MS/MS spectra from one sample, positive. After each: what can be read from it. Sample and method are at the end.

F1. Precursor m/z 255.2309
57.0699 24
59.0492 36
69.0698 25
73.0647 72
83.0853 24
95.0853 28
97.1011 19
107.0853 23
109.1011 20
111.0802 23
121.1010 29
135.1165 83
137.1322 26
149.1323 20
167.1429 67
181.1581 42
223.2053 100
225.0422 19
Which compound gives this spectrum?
The ion is C16H31O2+. Estimated probability 1.00. tR 18.5 min.
Fragment ions: 57.0699 C4H9+; 59.0492 C3H7O+; 69.0698 C5H9+; 73.0647 C4H9O+; 83.0853 C6H11+; 95.0853 C7H11+; 97.1011 C7H13+; 107.0853 C8H11+; 109.1011 C8H13+; 111.0802 C7H11O+; 121.1010 C9H13+; 135.1165 C10H15+; 137.1322 C10H17+; 167.1429 C11H19O+ loss of C5H12O; 181.1581 C12H21O+ loss of C4H10O; 223.2053 C15H27O+ loss of CH4O

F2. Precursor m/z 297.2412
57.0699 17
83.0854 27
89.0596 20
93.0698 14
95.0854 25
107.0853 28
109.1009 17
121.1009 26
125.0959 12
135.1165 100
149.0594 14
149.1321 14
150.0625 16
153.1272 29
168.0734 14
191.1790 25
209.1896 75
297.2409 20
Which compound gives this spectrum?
The ion is C18H33O3+. Estimated probability 1.00. tR 18.8 min.
Fragment ions: 57.0699 C4H9+; 83.0854 C6H11+; 93.0698 C7H9+; 95.0854 C7H11+; 107.0853 C8H11+; 109.1009 C8H13+; 121.1009 C9H13+; 125.0959 C8H13O+; 135.1165 C10H15+; 149.1321 C11H17+; 153.1272 C10H17O+; 191.1790 C14H23+; 209.1896 C14H25O+ loss of C4H8O2; 297.2409 precursor

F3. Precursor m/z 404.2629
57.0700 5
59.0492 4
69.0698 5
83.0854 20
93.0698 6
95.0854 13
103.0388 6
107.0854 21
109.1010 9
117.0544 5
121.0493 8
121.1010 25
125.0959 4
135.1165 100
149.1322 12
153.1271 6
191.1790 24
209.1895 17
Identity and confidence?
C20H38NO7+; most likely C20H34O7 as [M+NH4]+. No structure assigned. Estimated probability 0.96. tR 18.7 min.
Fragment ions: 57.0700 C4H9+; 59.0492 C3H7O+; 69.0698 C5H9+; 83.0854 C6H11+; 93.0698 C7H9+; 95.0854 C7H11+; 103.0388 C4H7O3+; 107.0854 C8H11+; 109.1010 C8H13+; 117.0544 C5H9O3+; 121.0493 C4H9O4+; 121.1010 C9H13+; 125.0959 C8H13O+; 135.1165 C10H15+; 149.1322 C11H17+; 153.1271 C10H17O+; 191.1790 C14H23+; 209.1895 C14H25O+

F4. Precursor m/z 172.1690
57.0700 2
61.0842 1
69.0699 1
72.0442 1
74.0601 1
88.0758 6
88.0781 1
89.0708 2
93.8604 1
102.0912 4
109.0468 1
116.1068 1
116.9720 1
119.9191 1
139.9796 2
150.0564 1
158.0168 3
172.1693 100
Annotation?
C10H22NO+; most likely C10H21NO as [M+H]+. No structure assigned. Estimated probability 0.93. tR 18.3 min.
Fragment ions: 57.0700 C4H9+; 69.0699 C5H9+; 72.0442 C3H6NO+; 74.0601 C3H8NO+ loss of C7H14; 88.0758 C4H10NO+ loss of C6H12; 102.0912 C5H12NO+ loss of C5H10; 116.1068 C6H14NO+ loss of C4H8; 172.1693 precursor
Chance of each structure for C10H21NO [M+H]+: Decanamide, CCCCCCCCCC(N)=O: 53%; other: 47%

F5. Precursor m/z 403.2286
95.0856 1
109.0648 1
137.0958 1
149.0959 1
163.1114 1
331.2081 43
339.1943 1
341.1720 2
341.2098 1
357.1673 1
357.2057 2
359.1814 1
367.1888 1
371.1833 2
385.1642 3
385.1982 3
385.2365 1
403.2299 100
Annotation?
C18H36NaO8+; most likely C18H36O8 as [M+Na]+. No structure assigned. Class: Carboxylic acids and derivatives. Estimated probability 0.91. tR 16.1 min.
Fragment ions: 331.2081 C15H32NaO6+ loss of C3H4O2; 403.2299 precursor
Chance of each structure for C18H36O8 [M+Na]+: CCC(C)COCCOCCOCCOCCOCCOCCC(=O)O: 27%; CCCCCOCCOCCOCCOCCOCCOCCC(=O)O: 22%; CC(O)COC(C)COC(C)COC(C)COC(C)COCCC(=O)O: 5%; other: 46%

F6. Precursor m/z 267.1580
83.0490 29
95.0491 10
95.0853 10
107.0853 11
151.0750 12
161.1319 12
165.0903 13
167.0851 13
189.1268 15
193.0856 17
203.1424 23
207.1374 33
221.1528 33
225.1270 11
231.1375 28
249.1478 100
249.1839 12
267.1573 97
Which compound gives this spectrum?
The ion is C15H23O4+. Estimated probability 0.99. tR 16.3 min.
Fragment ions: 83.0490 C5H7O+; 95.0491 C6H7O+; 95.0853 C7H11+; 107.0853 C8H11+; 151.0750 C9H11O2+; 161.1319 C12H17+; 165.0903 C10H13O2+; 167.0851 C13H11+; 189.1268 C13H17O+ loss of C2H6O3; 193.0856 C11H13O3+ loss of C4H10O; 203.1424 C14H19O+ loss of CH2O2 + H2O; 207.1374 C13H19O2+ loss of C2H4O2; 221.1528 C14H21O2+ loss of CH2O2; 231.1375 C15H19O2+ loss of 2 H2O; 249.1478 C15H21O3+ loss of H2O; 267.1573 precursor

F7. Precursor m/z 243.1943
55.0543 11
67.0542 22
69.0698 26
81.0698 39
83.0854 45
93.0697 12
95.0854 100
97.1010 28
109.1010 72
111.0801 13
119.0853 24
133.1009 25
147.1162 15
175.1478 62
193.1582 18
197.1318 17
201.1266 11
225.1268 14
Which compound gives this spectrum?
Ion formula probably C14H27O3+. Estimated probability 0.81. tR 17.0 min.
Fragment ions: 55.0543 C4H7+; 67.0542 C5H7+; 69.0698 C5H9+; 81.0698 C6H9+; 83.0854 C6H11+; 93.0697 C7H9+; 95.0854 C7H11+; 97.1010 C7H13+; 109.1010 C8H13+; 111.0801 C7H11O+; 119.0853 C9H11+; 133.1009 C10H13+; 147.1162 C11H15+ loss of C3H12O3; 175.1478 C13H19+ loss of CH8O3; 193.1582 C13H21O+ loss of CH6O2

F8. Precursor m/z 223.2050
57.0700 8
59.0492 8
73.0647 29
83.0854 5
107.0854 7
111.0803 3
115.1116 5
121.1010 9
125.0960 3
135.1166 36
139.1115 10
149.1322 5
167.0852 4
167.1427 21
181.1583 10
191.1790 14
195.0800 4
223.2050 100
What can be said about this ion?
The ion is C15H27O+. Estimated probability 1.00. tR 18.5 min.
Fragment ions: 57.0700 C4H9+; 59.0492 C3H7O+; 73.0647 C4H9O+; 83.0854 C6H11+; 107.0854 C8H11+; 111.0803 C7H11O+; 115.1116 C7H15O+; 121.1010 C9H13+; 125.0960 C8H13O+ loss of C7H14; 135.1166 C10H15+ loss of C5H12O; 139.1115 C9H15O+ loss of C6H12; 149.1322 C11H17+ loss of C4H10O; 167.1427 C11H19O+ loss of C4H8; 181.1583 C12H21O+ loss of C3H6; 191.1790 C14H23+ loss of CH4O; 223.2050 precursor

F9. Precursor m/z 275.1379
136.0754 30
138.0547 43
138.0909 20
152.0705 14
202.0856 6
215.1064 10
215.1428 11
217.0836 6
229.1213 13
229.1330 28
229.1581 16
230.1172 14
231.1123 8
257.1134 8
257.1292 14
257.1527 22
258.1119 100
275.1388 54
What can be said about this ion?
Ion formula probably C15H19N2O3+. This ion alone may not settle the call. Estimated probability 0.78. tR 15.8 min.
Fragment ions: 136.0754 C8H10NO+; 138.0547 C7H8NO2+; 138.0909 C8H12NO+; 152.0705 C8H10NO2+; 202.0856 C12H12NO2+ loss of C3H7NO; 215.1064 C14H15O2+ loss of CH4N2O; 229.1330 C14H17N2O+ loss of CH2O2; 230.1172 C14H16NO2+ loss of CH3NO; 231.1123 C13H15N2O2+ loss of C2H4O; 258.1119 C15H16NO3+ loss of NH3; 275.1388 precursor

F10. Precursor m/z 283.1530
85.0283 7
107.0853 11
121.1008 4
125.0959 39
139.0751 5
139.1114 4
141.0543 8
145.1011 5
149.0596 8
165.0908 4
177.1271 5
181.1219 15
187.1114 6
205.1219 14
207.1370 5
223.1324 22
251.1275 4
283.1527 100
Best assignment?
The ion is C15H23O5+. Estimated probability 1.00. tR 16.2 min.
Fragment ions: 85.0283 C4H5O2+; 107.0853 C8H11+; 121.1008 C9H13+; 125.0959 C8H13O+; 139.0751 C8H11O2+; 139.1114 C9H15O+; 141.0543 C7H9O3+; 145.1011 C11H13+; 149.0596 C9H9O2+; 165.0908 C10H13O2+; 177.1271 C12H17O+; 181.1219 C11H17O2+; 187.1114 C13H15O+ loss of C2H8O4; 205.1219 C13H17O2+ loss of C2H6O3; 207.1370 C13H19O2+ loss of C2H4O3; 223.1324 C13H19O3+ loss of C2H4O2; 251.1275 C14H19O4+ loss of CH4O; 283.1527 precursor

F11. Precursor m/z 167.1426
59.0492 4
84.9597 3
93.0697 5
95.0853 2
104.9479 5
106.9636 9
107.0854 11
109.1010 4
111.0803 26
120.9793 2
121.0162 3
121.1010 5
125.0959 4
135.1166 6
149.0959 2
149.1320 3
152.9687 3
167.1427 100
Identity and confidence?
C11H19O+; most likely C11H18O as [M+H]+. No structure assigned. Estimated probability 0.95. tR 18.6 min.
Fragment ions: 59.0492 C3H7O+; 93.0697 C7H9+ loss of C4H10O; 95.0853 C7H11+ loss of C4H8O; 107.0854 C8H11+ loss of C3H8O; 109.1010 C8H13+ loss of C3H6O; 111.0803 C7H11O+ loss of C4H8; 121.1010 C9H13+ loss of C2H6O; 125.0959 C8H13O+ loss of C3H6; 135.1166 C10H15+ loss of CH4O; 149.1320 C11H17+ loss of H2O; 167.1427 precursor

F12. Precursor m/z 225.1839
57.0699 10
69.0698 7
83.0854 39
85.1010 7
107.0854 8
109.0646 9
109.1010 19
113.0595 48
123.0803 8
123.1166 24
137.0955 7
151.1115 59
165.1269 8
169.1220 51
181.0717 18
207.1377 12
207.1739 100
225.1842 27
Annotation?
C14H25O2+; most likely C14H24O2 as [M+H]+. No structure assigned. Estimated probability 0.75. tR 16.8 min.
Fragment ions: 57.0699 C4H9+; 69.0698 C5H9+; 83.0854 C6H11+; 85.1010 C6H13+; 107.0854 C8H11+; 109.0646 C7H9O+; 109.1010 C8H13+; 113.0595 C6H9O2+; 123.0803 C8H11O+; 123.1166 C9H15+; 137.0955 C9H13O+ loss of C5H12O; 151.1115 C10H15O+ loss of C4H10O; 165.1269 C11H17O+ loss of C3H8O; 169.1220 C10H17O2+ loss of C4H8; 207.1739 C14H23O+ loss of H2O; 225.1842 precursor

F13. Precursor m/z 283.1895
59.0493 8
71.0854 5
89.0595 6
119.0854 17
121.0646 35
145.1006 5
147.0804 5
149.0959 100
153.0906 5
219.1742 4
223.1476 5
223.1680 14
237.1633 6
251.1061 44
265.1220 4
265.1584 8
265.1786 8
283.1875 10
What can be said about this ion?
The ion is C16H27O4+. This ion alone may not settle the call. Estimated probability 0.92. tR 18.1 min.
Fragment ions: 59.0493 C3H7O+; 71.0854 C5H11+; 119.0854 C9H11+; 121.0646 C8H9O+; 145.1006 C11H13+; 147.0804 C10H11O+; 149.0959 C10H13O+; 153.0906 C9H13O2+; 219.1742 C15H23O+ loss of CH2O2 + H2O; 223.1680 C14H23O2+ loss of C2H4O2; 265.1786 C16H25O3+ loss of H2O; 283.1875 precursor

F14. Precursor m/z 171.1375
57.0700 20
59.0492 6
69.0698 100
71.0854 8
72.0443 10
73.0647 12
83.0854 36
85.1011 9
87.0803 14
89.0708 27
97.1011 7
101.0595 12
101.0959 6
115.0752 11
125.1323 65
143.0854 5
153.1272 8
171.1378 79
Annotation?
The ion is C10H19O2+. Estimated probability 1.00. tR 16.8 min.
Fragment ions: 57.0700 C4H9+; 59.0492 C3H7O+; 69.0698 C5H9+; 71.0854 C5H11+; 73.0647 C4H9O+ loss of C6H10O; 83.0854 C6H11+ loss of C4H8O2; 85.1011 C6H13+ loss of C4H6O2; 87.0803 C5H11O+ loss of C5H8O; 97.1011 C7H13+ loss of C3H6O2; 101.0595 C5H9O2+ loss of C5H10; 101.0959 C6H13O+ loss of C4H6O; 115.0752 C6H11O2+ loss of C4H8; 125.1323 C9H17+ loss of CH2O2; 153.1272 C10H17O+ loss of H2O; 171.1378 precursor

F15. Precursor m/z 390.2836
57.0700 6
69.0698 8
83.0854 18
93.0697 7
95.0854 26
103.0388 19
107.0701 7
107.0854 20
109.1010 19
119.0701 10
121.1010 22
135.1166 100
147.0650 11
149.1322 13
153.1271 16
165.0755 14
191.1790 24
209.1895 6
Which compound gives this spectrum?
C20H40NO6+; most likely C20H36O6 as [M+NH4]+. No structure assigned. Estimated probability 0.98. tR 18.9 min.
Fragment ions: 57.0700 C4H9+; 69.0698 C5H9+; 83.0854 C6H11+; 93.0697 C7H9+; 95.0854 C7H11+; 103.0388 C4H7O3+; 107.0701 C4H11O3+; 107.0854 C8H11+; 109.1010 C8H13+; 119.0701 C5H11O3+; 121.1010 C9H13+; 135.1166 C10H15+; 147.0650 C6H11O4+; 149.1322 C11H17+; 153.1271 C10H17O+; 165.0755 C6H13O5+; 191.1790 C14H23+; 209.1895 C14H25O+

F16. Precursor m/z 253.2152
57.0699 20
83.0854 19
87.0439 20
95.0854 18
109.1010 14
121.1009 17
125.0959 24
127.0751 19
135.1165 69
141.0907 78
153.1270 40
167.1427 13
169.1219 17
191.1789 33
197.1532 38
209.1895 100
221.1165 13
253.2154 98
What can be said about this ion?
The ion is C16H29O2+. Estimated probability 0.98. tR 18.7 min.
Fragment ions: 57.0699 C4H9+; 83.0854 C6H11+; 87.0439 C4H7O2+; 95.0854 C7H11+; 109.1010 C8H13+; 121.1009 C9H13+; 125.0959 C8H13O+; 127.0751 C7H11O2+; 135.1165 C10H15+; 141.0907 C8H13O2+; 153.1270 C10H17O+; 167.1427 C11H19O+ loss of C5H10O; 169.1219 C10H17O2+ loss of C6H12; 191.1789 C14H23+ loss of C2H6O2; 197.1532 C12H21O2+ loss of C4H8; 209.1895 C14H25O+ loss of C2H4O; 253.2154 precursor

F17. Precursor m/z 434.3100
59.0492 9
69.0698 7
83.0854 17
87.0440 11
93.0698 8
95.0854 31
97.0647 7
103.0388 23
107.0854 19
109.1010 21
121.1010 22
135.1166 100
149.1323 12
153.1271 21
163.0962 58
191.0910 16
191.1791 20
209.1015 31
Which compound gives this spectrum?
C22H44NO7+; most likely C22H40O7 as [M+NH4]+. No structure assigned. Estimated probability 0.95. tR 18.7 min.
Fragment ions: 59.0492 C3H7O+; 69.0698 C5H9+; 83.0854 C6H11+; 87.0440 C4H7O2+; 93.0698 C7H9+; 95.0854 C7H11+; 97.0647 C6H9O+; 103.0388 C4H7O3+; 107.0854 C8H11+; 109.1010 C8H13+; 121.1010 C9H13+; 135.1166 C10H15+; 149.1323 C11H17+; 153.1271 C10H17O+; 163.0962 C7H15O4+; 191.0910 C8H15O5+; 191.1791 C14H23+; 209.1015 C8H17O6+

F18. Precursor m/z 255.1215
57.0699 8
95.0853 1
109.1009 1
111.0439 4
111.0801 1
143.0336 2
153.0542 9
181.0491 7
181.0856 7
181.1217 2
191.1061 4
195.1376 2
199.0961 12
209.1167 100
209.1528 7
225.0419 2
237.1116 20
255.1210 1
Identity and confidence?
C13H19O5+; most likely C13H18O5 as [M+H]+. No structure assigned. Estimated probability 0.77. tR 17.7 min.
Fragment ions: 57.0699 C4H9+; 153.0542 C8H9O3+; 181.0491 C9H9O4+ loss of C4H10O; 181.0856 C10H13O3+ loss of C3H6O2; 199.0961 C10H15O4+ loss of C3H4O; 209.1167 C12H17O3+ loss of CH2O2; 237.1116 C13H17O4+ loss of H2O; 255.1210 precursor

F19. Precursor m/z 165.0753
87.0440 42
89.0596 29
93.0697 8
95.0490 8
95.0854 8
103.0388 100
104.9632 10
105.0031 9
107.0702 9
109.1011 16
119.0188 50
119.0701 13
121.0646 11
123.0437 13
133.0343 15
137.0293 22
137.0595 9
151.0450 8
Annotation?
C6H13O5+; most likely C6H12O5 as [M+H]+. No structure assigned. Estimated probability 0.97. tR 18.7 min.
Fragment ions: 87.0440 C4H7O2+ loss of C2H6O3; 89.0596 C4H9O2+ loss of C2H4O3; 103.0388 C4H7O3+ loss of C2H6O2; 107.0702 C4H11O3+ loss of C2H2O2; 119.0701 C5H11O3+ loss of CH2O2

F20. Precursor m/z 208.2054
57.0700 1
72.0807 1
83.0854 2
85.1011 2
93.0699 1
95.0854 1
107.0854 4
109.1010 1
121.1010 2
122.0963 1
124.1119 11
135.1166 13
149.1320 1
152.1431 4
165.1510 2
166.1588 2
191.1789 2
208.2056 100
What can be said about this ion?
C14H26N+; most likely C14H25N as [M+H]+. No structure assigned. Estimated probability 0.98. tR 18.5 min.
Fragment ions: 57.0700 C4H9+; 72.0807 C4H10N+; 83.0854 C6H11+; 85.1011 C6H13+; 93.0699 C7H9+; 95.0854 C7H11+; 107.0854 C8H11+; 109.1010 C8H13+ loss of C6H13N; 121.1010 C9H13+ loss of C5H13N; 122.0963 C8H12N+ loss of C6H14; 124.1119 C8H14N+ loss of C6H12; 135.1166 C10H15+ loss of C4H11N; 149.1320 C11H17+ loss of C3H9N; 152.1431 C10H18N+ loss of C4H8; 166.1588 C11H20N+ loss of C3H6; 191.1789 C14H23+ loss of NH3; 208.2056 precursor

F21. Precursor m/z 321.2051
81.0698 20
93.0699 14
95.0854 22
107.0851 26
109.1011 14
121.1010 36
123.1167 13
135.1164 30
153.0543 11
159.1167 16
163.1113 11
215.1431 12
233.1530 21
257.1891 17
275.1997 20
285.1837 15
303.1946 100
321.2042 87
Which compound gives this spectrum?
The ion is C19H29O4+. Estimated probability 1.00. tR 18.0 min.
Fragment ions: 81.0698 C6H9+; 93.0699 C7H9+; 95.0854 C7H11+; 107.0851 C8H11+; 109.1011 C8H13+; 121.1010 C9H13+; 123.1167 C9H15+; 135.1164 C10H15+; 153.0543 C8H9O3+; 159.1167 C12H15+; 163.1113 C11H15O+; 215.1431 C15H19O+; 233.1530 C15H21O2+ loss of C4H8O2; 257.1891 C18H25O+ loss of CH2O2 + H2O; 275.1997 C18H27O2+ loss of CH2O2; 285.1837 C19H25O2+ loss of 2 H2O; 303.1946 C19H27O3+ loss of H2O; 321.2042 precursor

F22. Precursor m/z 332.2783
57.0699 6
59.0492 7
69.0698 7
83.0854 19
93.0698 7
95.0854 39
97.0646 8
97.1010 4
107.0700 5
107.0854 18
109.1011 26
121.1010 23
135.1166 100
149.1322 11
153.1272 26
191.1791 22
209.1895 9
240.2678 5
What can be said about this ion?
C18H38NO4+; most likely C18H34O4 as [M+NH4]+. No structure assigned. Estimated probability 0.89. tR 18.7 min.
Fragment ions: 57.0699 C4H9+; 59.0492 C3H7O+; 69.0698 C5H9+; 83.0854 C6H11+; 93.0698 C7H9+; 95.0854 C7H11+; 97.0646 C6H9O+; 97.1010 C7H13+; 107.0700 C4H11O3+; 107.0854 C8H11+; 109.1011 C8H13+; 121.1010 C9H13+; 135.1166 C10H15+; 149.1322 C11H17+; 153.1272 C10H17O+; 240.2678 C16H34N+ loss of C2H4O4
Chance of each structure for C18H34O4 [M+NH4]+: CC(C)CC(C)(C#CC(C)(CC(C)C)OCCO)OCCO: 29%; other: 71%

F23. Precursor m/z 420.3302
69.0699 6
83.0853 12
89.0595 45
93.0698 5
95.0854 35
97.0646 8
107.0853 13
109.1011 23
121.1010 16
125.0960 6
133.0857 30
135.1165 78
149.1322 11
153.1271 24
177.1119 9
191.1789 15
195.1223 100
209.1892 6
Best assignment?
C22H46NO6+; most likely C22H42O6 as [M+NH4]+. No structure assigned. Estimated probability 0.91. tR 18.8 min.
Fragment ions: 69.0699 C5H9+; 83.0853 C6H11+; 93.0698 C7H9+; 95.0854 C7H11+; 97.0646 C6H9O+; 107.0853 C8H11+; 109.1011 C8H13+; 121.1010 C9H13+; 125.0960 C8H13O+; 135.1165 C10H15+; 149.1322 C11H17+; 153.1271 C10H17O+; 191.1789 C14H23+; 195.1223 C8H19O5+; 209.1892 C14H25O+

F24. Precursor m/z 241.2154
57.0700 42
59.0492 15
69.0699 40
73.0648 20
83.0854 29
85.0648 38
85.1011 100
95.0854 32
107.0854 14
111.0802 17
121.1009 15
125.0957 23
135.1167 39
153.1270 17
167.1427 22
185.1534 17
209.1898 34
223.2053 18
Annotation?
C15H29O2+; most likely C15H28O2 as [M+H]+. No structure assigned. Estimated probability 0.89. tR 18.5 min.
Fragment ions: 57.0700 C4H9+; 59.0492 C3H7O+; 69.0699 C5H9+; 73.0648 C4H9O+; 83.0854 C6H11+; 85.0648 C5H9O+; 85.1011 C6H13+; 95.0854 C7H11+; 107.0854 C8H11+; 111.0802 C7H11O+; 121.1009 C9H13+; 125.0957 C8H13O+; 153.1270 C10H17O+ loss of C5H12O; 167.1427 C11H19O+ loss of C4H10O; 185.1534 C11H21O2+ loss of C4H8; 209.1898 C14H25O+ loss of CH4O; 223.2053 C15H27O+ loss of H2O

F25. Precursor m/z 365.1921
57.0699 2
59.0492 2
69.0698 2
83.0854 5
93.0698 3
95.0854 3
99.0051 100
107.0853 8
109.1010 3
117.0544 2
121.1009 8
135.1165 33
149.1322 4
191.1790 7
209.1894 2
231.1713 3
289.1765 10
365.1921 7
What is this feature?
C18H30NaO6+; most likely C18H30O6 as [M+Na]+. No structure assigned. Estimated probability 0.97. tR 18.6 min.
Fragment ions: 83.0854 C6H11+; 99.0051 C2H4NaO3+; 107.0853 C8H11+; 121.1009 C9H13+; 135.1165 C10H15+; 149.1322 C11H17+; 191.1790 C14H23+; 289.1765 C16H26NaO3+ loss of C2H4O3; 365.1921 precursor

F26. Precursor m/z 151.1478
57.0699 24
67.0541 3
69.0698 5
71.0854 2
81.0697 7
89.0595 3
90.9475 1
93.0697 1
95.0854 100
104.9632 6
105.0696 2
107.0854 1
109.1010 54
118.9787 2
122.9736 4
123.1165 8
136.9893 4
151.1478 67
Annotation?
The ion is C11H19+. Estimated probability 1.00. tR 18.6 min.
Fragment ions: 57.0699 C4H9+ loss of C7H10; 69.0698 C5H9+ loss of C6H10; 81.0697 C6H9+ loss of C5H10; 95.0854 C7H11+ loss of C4H8; 109.1010 C8H13+ loss of C3H6; 123.1165 C9H15+ loss of C2H4; 151.1478 precursor

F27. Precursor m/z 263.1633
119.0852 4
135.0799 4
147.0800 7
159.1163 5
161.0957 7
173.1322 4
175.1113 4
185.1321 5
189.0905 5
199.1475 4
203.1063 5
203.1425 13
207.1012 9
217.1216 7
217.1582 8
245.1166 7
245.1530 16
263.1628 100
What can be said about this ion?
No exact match. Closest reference: artemisinin, CC1CCC2C(C)C(=O)OC3OC4(C)CCC1C32OO4 ([M+H-H2O]+ 265.1434), shifted by -1.9793 (+CH2 -O). Ion formula C16H23O3+. The scaffold is a hypothesis. tR 16.3 min.
Fragment ions: 119.0852 C9H11+; 135.0799 C9H11O+; 147.0800 C10H11O+; 159.1163 C12H15+; 161.0957 C11H13O+; 173.1322 C13H17+ loss of C3H6O3; 175.1113 C12H15O+ loss of C4H8O2; 185.1321 C14H17+ loss of C2H6O3; 189.0905 C12H13O2+ loss of C4H10O; 199.1475 C15H19+ loss of CH2O2 + H2O; 203.1425 C14H19O+ loss of C2H4O2; 207.1012 C12H15O3+ loss of C4H8; 217.1582 C15H21O+ loss of CH2O2; 245.1530 C16H21O2+ loss of H2O; 263.1628 precursor

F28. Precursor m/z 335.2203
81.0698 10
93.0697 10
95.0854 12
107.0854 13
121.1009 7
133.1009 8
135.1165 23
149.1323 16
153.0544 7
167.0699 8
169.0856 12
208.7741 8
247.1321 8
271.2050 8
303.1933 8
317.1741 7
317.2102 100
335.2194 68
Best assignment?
The ion is C20H31O4+. Estimated probability 0.99. tR 18.4 min.
Fragment ions: 81.0698 C6H9+; 93.0697 C7H9+; 95.0854 C7H11+; 107.0854 C8H11+; 121.1009 C9H13+; 133.1009 C10H13+; 135.1165 C10H15+; 149.1323 C11H17+; 153.0544 C8H9O3+; 167.0699 C9H11O3+; 169.0856 C9H13O3+; 247.1321 C15H19O3+ loss of C5H12O; 271.2050 C19H27O+ loss of CH2O2 + H2O; 317.2102 C20H29O3+ loss of H2O; 335.2194 precursor

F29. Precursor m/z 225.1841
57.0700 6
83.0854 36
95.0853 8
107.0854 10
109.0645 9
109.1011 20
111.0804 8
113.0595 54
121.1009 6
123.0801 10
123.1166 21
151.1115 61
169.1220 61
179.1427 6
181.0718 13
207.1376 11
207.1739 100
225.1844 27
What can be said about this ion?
C14H25O2+; most likely C14H24O2 as [M+H]+. No structure assigned. Estimated probability 0.75. tR 17.2 min.
Fragment ions: 57.0700 C4H9+; 83.0854 C6H11+; 95.0853 C7H11+; 107.0854 C8H11+; 109.0645 C7H9O+; 109.1011 C8H13+; 111.0804 C7H11O+; 113.0595 C6H9O2+; 121.1009 C9H13+; 123.0801 C8H11O+; 123.1166 C9H15+; 151.1115 C10H15O+ loss of C4H10O; 169.1220 C10H17O2+ loss of C4H8; 179.1427 C12H19O+ loss of C2H6O; 207.1739 C14H23O+ loss of H2O; 225.1844 precursor

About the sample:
Acquired on: Q Exactive HF
Sample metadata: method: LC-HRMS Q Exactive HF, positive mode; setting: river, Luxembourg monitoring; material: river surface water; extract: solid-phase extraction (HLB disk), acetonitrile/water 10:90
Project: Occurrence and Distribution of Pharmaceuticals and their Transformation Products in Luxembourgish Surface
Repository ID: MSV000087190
